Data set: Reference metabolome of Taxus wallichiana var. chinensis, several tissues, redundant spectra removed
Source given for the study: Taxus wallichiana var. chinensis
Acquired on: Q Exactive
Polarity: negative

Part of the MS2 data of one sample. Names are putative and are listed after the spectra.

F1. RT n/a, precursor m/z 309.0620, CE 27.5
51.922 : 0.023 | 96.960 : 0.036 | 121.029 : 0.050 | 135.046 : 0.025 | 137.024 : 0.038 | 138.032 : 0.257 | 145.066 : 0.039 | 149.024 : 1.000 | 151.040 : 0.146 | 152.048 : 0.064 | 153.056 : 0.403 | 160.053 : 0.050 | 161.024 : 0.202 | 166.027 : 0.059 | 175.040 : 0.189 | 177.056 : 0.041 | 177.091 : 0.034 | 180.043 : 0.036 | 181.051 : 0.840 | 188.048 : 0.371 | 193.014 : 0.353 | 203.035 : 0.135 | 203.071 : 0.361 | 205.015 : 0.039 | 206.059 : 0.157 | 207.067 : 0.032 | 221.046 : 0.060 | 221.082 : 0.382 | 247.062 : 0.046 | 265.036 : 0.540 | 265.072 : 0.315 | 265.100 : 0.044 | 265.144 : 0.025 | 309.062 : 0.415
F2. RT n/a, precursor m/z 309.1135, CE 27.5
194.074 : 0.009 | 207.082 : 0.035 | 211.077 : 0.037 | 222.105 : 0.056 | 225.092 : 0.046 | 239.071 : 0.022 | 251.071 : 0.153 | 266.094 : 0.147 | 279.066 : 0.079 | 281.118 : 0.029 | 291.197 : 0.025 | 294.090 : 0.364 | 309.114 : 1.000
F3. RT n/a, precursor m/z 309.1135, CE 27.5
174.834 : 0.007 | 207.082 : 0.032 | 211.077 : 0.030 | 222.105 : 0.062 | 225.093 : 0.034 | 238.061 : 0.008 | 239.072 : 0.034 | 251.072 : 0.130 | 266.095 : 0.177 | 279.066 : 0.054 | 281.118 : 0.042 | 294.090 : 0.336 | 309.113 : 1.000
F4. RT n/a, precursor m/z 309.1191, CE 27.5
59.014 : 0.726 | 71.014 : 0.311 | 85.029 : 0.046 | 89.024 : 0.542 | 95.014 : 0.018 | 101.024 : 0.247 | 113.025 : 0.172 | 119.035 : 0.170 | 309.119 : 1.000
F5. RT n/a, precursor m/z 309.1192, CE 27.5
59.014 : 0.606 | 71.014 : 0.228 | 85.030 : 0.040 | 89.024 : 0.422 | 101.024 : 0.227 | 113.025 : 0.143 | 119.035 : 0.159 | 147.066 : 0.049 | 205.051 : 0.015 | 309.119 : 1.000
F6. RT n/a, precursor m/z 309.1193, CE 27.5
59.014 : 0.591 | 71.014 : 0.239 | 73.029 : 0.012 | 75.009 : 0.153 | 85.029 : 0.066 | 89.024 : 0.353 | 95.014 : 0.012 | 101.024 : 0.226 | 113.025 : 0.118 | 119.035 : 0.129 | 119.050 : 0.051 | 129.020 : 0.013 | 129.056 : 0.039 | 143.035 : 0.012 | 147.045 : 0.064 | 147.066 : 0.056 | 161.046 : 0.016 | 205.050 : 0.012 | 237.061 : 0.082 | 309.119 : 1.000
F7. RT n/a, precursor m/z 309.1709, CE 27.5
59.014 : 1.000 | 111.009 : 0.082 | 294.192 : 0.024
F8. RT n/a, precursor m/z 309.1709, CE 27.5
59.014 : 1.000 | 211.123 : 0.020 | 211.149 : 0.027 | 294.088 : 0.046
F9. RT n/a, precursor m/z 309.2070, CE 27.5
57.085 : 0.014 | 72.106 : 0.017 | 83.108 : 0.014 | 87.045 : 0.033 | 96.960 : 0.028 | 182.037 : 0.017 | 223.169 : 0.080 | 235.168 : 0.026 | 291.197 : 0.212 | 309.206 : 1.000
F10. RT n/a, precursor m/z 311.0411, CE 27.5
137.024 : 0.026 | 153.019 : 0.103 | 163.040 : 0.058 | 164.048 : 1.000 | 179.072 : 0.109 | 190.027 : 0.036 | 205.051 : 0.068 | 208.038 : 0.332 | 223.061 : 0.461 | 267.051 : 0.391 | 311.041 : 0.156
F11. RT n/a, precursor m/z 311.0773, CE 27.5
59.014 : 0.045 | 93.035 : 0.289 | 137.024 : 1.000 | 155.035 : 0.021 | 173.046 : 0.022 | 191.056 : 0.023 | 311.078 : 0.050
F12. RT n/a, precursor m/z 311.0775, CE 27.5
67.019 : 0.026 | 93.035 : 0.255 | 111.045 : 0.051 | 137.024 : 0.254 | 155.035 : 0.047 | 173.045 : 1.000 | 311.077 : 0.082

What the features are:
F1 (309.0620): Ion C14H13O8-, likely [M-H]- of C14H14O8; structure open. Confidence 0.98.
Annotated peaks: 309.062: C14H13O8- (precursor); 265.072: C13H13O6- (loss of CO2); 265.036: C12H9O7- (loss of C2H4O); 247.062: C13H11O5- (loss of CH2O3); 221.082: C12H13O4- (loss of C2O4); 221.046: C11H9O5- (loss of C3H4O3); 206.059: C11H10O4-•; 203.071: C12H11O3-; 203.035: C11H7O4-; 193.014: C9H5O5-; 188.048: C11H8O3-•; 181.051: C9H9O4-; 177.056: C10H9O3-; 175.040: C10H7O3-; 161.024: C9H5O3-; 153.056: C8H9O3-; 151.040: C8H7O3-; 149.024: C8H5O3-; 138.032: C7H6O3-•; 121.029: C7H5O2-
F2 (309.1135): Ion C19H17O4-, likely [M-H]- of C19H18O4; structure open.
Structure candidates for C19H18O4 [M-H]-, most likely first: COc1cc(C)c2cc3c(cc2c1)C(=O)C(=O)C(C(C)C)=C3O, p=6%; COc1cc(C)c2c(O)cc3c(c2c1)C(=O)C(=O)C(C(C)C)=C3, p=4%; other, p=90%
Annotated peaks: 309.114: C19H17O4- (precursor); 294.090: C18H14O4-•; 281.118: C18H17O3- (loss of CO); 279.066: C17H11O4- (loss of C2H6); 266.094: C17H14O3-•; 251.071: C16H11O3- (loss of C3H6O); 239.071: C15H11O3- (loss of C4H6O); 225.092: C15H13O2- (loss of C4H4O2); 222.105: C16H14O-•; 211.077: C14H11O2- (loss of C5H6O2); 207.082: C15H11O-
F3 (309.1135): Ion C19H17O4-, likely [M-H]- of C19H18O4; structure open. Confidence 0.99.
Structure candidates for C19H18O4 [M-H]-, most likely first: COc1cc(C)c2cc3c(cc2c1)C(=O)C(=O)C(C(C)C)=C3O, p=6%; COc1cc(C)c2c(O)cc3c(c2c1)C(=O)C(=O)C(C(C)C)=C3, p=4%; other, p=90%
Annotated peaks: 309.113: C19H17O4- (precursor); 294.090: C18H14O4-•; 281.118: C18H17O3- (loss of CO); 279.066: C17H11O4- (loss of C2H6); 266.095: C17H14O3-•; 251.072: C16H11O3- (loss of C3H6O); 239.072: C15H11O3- (loss of C4H6O); 225.093: C15H13O2- (loss of C4H4O2); 222.105: C16H14O-•; 211.077: C14H11O2- (loss of C5H6O2); 207.082: C15H11O-
F4 (309.1191): The ion is C12H21O9-.
Annotated peaks: 309.119: C12H21O9- (precursor); 119.035: C4H7O4-; 113.025: C5H5O3-; 101.024: C4H5O3-; 89.024: C3H5O3-; 85.029: C4H5O2-; 71.014: C3H3O2-; 59.014: C2H3O2-
F5 (309.1192): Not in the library, but it fragments like Trehalose (OCC1OC(OC2OC(CO)C(O)C(O)C2O)C(O)C(O)C1O) offset by -31.9898 = -O2. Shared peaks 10, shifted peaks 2. That gives C12H22O9 ([M-H]-). Probably two oxygens fewer; the site is not known.
Annotated peaks: 309.119: C12H21O9- (precursor); 147.066: C6H11O4-; 119.035: C4H7O4-; 113.025: C5H5O3-; 101.024: C4H5O3-; 89.024: C3H5O3-; 85.030: C4H5O2-; 71.014: C3H3O2-; 59.014: C2H3O2-
F6 (309.1193): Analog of Trehalose (OCC1OC(OC2OC(CO)C(O)C(O)C2O)C(O)C(O)C1O); mass difference -31.9898, -O2. 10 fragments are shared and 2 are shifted. So [M-H]- of C12H22O9. Likely change: two oxygens fewer. Treat the relationship as a lead only.
Annotated peaks: 309.119: C12H21O9- (precursor); 161.046: C6H9O5-; 147.066: C6H11O4-; 143.035: C6H7O4-; 129.056: C6H9O3-; 119.035: C4H7O4-; 113.025: C5H5O3-; 101.024: C4H5O3-; 95.014: C5H3O2-; 89.024: C3H5O3-; 85.029: C4H5O2-; 73.029: C3H5O2-; 71.014: C3H3O2-; 59.014: C2H3O2-
F7 (309.1709): Ion C17H25O5-, likely [M-H]- of C17H26O5; structure open. Confidence 0.91.
Annotated peaks: 111.009: C5H3O3-; 59.014: C2H3O2-
F8 (309.1709): Ion C17H25O5-, likely [M-H]- of C17H26O5; structure open. Confidence 0.91.
Annotated peaks: 59.014: C2H3O2-
F9 (309.2070): The ion is C18H29O4-. Confidence 0.99.
Annotated peaks: 309.206: C18H29O4- (precursor); 291.197: C18H27O3- (loss of H2O); 87.045: C4H7O2-
F10 (311.0411): Ion C13H11O9-, likely [M-H]- of C13H12O9; structure open.
Annotated peaks: 311.041: C13H11O9- (precursor); 267.051: C12H11O7- (loss of CO2); 223.061: C11H11O5- (loss of C2O4); 208.038: C10H8O5-•; 205.051: C11H9O4-; 179.072: C10H11O3-; 164.048: C9H8O3-•; 163.040: C9H7O3-; 153.019: C7H5O4-
F11 (311.0773): Ion C14H15O8-, likely [M-H]- of C14H16O8; structure open.
Structure candidates for C14H16O8 [M-H]-, most likely first: O=C(OC1CC(O)(C(=O)O)CC(O)C1O)c1ccc(O)cc1, p=28%; O=C(C=Cc1ccco1)OC1(C(=O)O)CC(O)C(O)C(O)C1, p=5%; other, p=67%
Annotated peaks: 311.078: C14H15O8- (precursor); 137.024: C7H5O3-; 93.035: C6H5O-; 59.014: C2H3O2-
F12 (311.0775): The ion is C14H15O8-. Confidence 1.00.
Annotated peaks: 311.077: C14H15O8- (precursor); 173.045: C7H9O5-; 155.035: C7H7O4-; 137.024: C7H5O3-; 111.045: C6H7O2-; 93.035: C6H5O-
